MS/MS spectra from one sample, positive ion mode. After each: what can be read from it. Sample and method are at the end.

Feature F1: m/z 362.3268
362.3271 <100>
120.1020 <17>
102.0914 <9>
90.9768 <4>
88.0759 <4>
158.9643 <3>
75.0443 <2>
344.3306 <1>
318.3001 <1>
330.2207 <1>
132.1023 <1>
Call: Ion C20H44NO4+, likely [M]+ of C20H44NO4; structure open. Likely class: Organonitrogen compounds. Estimated probability 0.96. Elutes at 12.1 min.
Possible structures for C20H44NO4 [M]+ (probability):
CCCCCCCCCCCCOCC(O)C[N+](C)(CCO)CCO (21%)
not listed (79%)
Peaks:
75.0443 C3H7O2+
88.0759 C4H10NO+
102.0914 C5H12NO+
120.1020 C5H14NO2+
318.3001 C18H40NO3+
362.3271 C20H44NO4+ (precursor)

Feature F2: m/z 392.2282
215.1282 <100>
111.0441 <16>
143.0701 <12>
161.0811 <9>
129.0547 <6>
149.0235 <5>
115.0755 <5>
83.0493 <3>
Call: Ion C18H34NO8+, likely [M+NH4]+ of C18H30O8; structure open. Estimated probability 0.99. Elutes at 13.3 min.
Peaks:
111.0441 C6H7O2+
115.0755 C6H11O2+
129.0547 C6H9O3+
143.0701 C7H11O3+
149.0235 C8H5O3+
161.0811 C7H13O4+
215.1282 C11H19O4+

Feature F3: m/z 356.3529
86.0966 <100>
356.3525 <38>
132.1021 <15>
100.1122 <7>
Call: Ion C22H46NO2+, likely [M+H]+ of C22H45NO2; structure open. Likely class: Carboxylic acids and derivatives. Estimated probability 0.99. Elutes at 12.6 min.
Peaks:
86.0966 C5H12N+
100.1122 C6H14N+
132.1021 C6H14NO2+
356.3525 C22H46NO2+ (precursor)

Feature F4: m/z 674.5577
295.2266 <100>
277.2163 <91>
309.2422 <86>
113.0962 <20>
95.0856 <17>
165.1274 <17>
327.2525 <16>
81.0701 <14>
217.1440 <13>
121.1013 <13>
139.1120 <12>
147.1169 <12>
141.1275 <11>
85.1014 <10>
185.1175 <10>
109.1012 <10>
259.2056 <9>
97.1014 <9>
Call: Ion formula C38H76NO8+; adduct and structure open. Estimated probability 0.97. Elutes at 12.3 min.
Peaks:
81.0701 C6H9+
85.1014 C6H13+
95.0856 C7H11+
97.1014 C7H13+
109.1012 C8H13+
113.0962 C7H13O+
121.1013 C9H13+
139.1120 C9H15O+
141.1275 C9H17O+
147.1169 C11H15+
165.1274 C11H17O+
185.1175 C10H17O3+
217.1440 C11H21O4+
259.2056 C18H27O+
277.2163 C18H29O2+
295.2266 C18H31O3+
309.2422 C19H33O3+
327.2525 C19H35O4+

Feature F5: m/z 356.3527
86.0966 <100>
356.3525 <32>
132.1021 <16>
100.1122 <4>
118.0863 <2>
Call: Ion C22H46NO2+, likely [M+H]+ of C22H45NO2; structure open. Likely class: Carboxylic acids and derivatives. Estimated probability 0.99. Elutes at 12.7 min.
Peaks:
86.0966 C5H12N+
100.1122 C6H14N+
132.1021 C6H14NO2+
356.3525 C22H46NO2+ (precursor)

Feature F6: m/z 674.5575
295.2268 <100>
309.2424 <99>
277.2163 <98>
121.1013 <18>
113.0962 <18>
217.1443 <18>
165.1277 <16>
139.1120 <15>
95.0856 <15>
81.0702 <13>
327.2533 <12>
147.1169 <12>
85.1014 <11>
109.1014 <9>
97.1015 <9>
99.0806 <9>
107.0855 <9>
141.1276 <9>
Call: Ion formula C38H76NO8+; adduct and structure open. Estimated probability 0.97. Elutes at 12.0 min.
Peaks:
81.0702 C6H9+
85.1014 C6H13+
95.0856 C7H11+
97.1015 C7H13+
99.0806 C6H11O+
107.0855 C8H11+
109.1014 C8H13+
113.0962 C7H13O+
121.1013 C9H13+
139.1120 C9H15O+
141.1276 C9H17O+
147.1169 C11H15+
165.1277 C11H17O+
217.1443 C11H21O4+
277.2163 C18H29O2+
295.2268 C18H31O3+
309.2424 C19H33O3+
327.2533 C19H35O4+

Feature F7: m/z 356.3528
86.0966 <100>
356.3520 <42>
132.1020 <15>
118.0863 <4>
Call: Ion C22H46NO2+, likely [M+H]+ of C22H45NO2; structure open. Likely class: Carboxylic acids and derivatives. Estimated probability 0.99. Elutes at 12.9 min.
Peaks:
86.0966 C5H12N+
132.1020 C6H14NO2+
356.3520 C22H46NO2+ (precursor)

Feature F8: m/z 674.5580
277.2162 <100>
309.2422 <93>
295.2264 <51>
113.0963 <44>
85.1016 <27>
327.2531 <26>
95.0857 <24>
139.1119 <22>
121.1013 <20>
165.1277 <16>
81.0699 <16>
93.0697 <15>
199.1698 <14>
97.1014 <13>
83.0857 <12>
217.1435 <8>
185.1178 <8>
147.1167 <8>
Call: Ion formula C38H76NO8+; adduct and structure open. Estimated probability 0.97. Elutes at 12.3 min.
Peaks:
81.0699 C6H9+
83.0857 C6H11+
85.1016 C6H13+
93.0697 C7H9+
95.0857 C7H11+
97.1014 C7H13+
113.0963 C7H13O+
121.1013 C9H13+
139.1119 C9H15O+
147.1167 C11H15+
165.1277 C11H17O+
185.1178 C10H17O3+
199.1698 C12H23O2+
217.1435 C11H21O4+
277.2162 C18H29O2+
295.2264 C18H31O3+
309.2422 C19H33O3+
327.2531 C19H35O4+

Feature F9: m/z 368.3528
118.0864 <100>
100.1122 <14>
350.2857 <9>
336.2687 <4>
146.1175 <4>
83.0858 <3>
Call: Ion formula probably C23H46NO2+. Estimated probability 0.81. Elutes at 11.9 min.
Peaks:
100.1122 C6H14N+
118.0864 C5H12NO2+
146.1175 C7H16NO2+

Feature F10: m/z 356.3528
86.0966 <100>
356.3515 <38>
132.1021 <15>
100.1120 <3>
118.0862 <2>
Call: Ion C22H46NO2+, likely [M+H]+ of C22H45NO2; structure open. Likely class: Carboxylic acids and derivatives. Estimated probability 0.99. Elutes at 12.8 min.
Peaks:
86.0966 C5H12N+
132.1021 C6H14NO2+
356.3515 C22H46NO2+ (precursor)

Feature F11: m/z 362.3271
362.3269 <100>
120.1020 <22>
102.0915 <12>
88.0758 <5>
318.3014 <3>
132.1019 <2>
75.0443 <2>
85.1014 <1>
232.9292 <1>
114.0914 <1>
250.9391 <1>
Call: Ion formula C20H44NO4+; adduct and structure open. Likely class: Organonitrogen compounds. Estimated probability 1.00. Elutes at 13.1 min.
Peaks:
75.0443 C3H7O2+
85.1014 C6H13+
88.0758 C4H10NO+
102.0915 C5H12NO+
114.0914 C6H12NO+
120.1020 C5H14NO2+
132.1019 C6H14NO2+
318.3014 C18H40NO3+
362.3269 C20H44NO4+ (precursor)

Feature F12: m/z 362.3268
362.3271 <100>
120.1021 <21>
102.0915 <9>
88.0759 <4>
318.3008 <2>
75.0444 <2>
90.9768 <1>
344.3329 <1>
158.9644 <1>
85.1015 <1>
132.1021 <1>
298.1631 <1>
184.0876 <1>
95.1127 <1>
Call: Ion C20H44NO4+, likely [M]+ of C20H44NO4; structure open. Likely class: Organonitrogen compounds. Estimated probability 0.93. Elutes at 12.0 min.
Possible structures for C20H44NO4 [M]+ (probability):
CCCCCCCCCCCCOCC(O)C[N+](C)(CCO)CCO (20%)
not listed (80%)
Peaks:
75.0444 C3H7O2+
88.0759 C4H10NO+
102.0915 C5H12NO+
120.1021 C5H14NO2+
318.3008 C18H40NO3+
362.3271 C20H44NO4+ (precursor)

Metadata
Source given for the study: environmental samples
Mass spectrometer: Q Exactive
Study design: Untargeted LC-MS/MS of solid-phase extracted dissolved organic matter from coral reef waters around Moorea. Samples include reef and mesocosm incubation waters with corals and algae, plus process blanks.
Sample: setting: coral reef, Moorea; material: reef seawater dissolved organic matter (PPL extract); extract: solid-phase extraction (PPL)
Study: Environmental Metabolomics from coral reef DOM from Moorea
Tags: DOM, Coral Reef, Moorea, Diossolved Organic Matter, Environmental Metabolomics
